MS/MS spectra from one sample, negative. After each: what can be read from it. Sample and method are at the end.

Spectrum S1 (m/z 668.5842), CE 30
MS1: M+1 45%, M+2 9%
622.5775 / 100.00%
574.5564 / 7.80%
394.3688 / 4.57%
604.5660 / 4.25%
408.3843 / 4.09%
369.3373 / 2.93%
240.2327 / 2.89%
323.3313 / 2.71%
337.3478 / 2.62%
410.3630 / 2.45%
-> Ion formula C40H78NO6-; adduct and structure open. Class: Fatty Acyls. RT 759 s.
Peaks:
394.3688: C25H48NO2-
408.3843: C26H50NO2-
574.5564: C38H72NO2- (C2H6O4 lost)
604.5660: C39H74NO3- (CH2O2 + H2O lost)
622.5775: C39H76NO4- (CH2O2 lost)

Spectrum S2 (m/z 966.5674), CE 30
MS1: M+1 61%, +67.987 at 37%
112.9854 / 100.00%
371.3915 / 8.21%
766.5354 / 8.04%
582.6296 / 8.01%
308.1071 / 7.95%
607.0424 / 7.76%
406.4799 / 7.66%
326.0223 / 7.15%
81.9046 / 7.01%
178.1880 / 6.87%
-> Unassigned. RT 767 s.

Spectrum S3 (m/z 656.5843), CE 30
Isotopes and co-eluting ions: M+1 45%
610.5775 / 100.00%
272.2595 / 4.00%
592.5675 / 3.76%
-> Ion formula C39H78NO6-; adduct and structure open. Class: Sphingolipids. RT 767 s.
Peaks:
272.2595: C16H34NO2-
610.5775: C38H76NO4- (CH2O2 lost)

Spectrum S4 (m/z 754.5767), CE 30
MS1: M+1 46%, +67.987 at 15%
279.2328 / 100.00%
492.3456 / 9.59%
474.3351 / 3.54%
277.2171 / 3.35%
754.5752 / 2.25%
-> [M-H]- of PE O-38:3, C43H82NO7P. RT 769 s.
Peaks:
279.2328: C18H31O2-
492.3456: C25H51NO6P-
754.5752: C43H81NO7P- precursor

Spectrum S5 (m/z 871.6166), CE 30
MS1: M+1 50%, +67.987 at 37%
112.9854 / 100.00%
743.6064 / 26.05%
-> Ion formula C45H89N2NaO10P-; adduct and structure open. Another ion of the same compound would help confirm this. RT 770 s.
Peaks:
112.9854: C2H2NaO4-

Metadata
Organism or sample type: Helicoverpa armigera
Acquired on: Thermo Fusion Tribrid Orbitrap
Treatment: artificial diet (control)
Medium: artificial diet
Method: negative mode
Material: whole larvae
Time: early response (0.5-6 h)
Sample: sample source: Early
Title: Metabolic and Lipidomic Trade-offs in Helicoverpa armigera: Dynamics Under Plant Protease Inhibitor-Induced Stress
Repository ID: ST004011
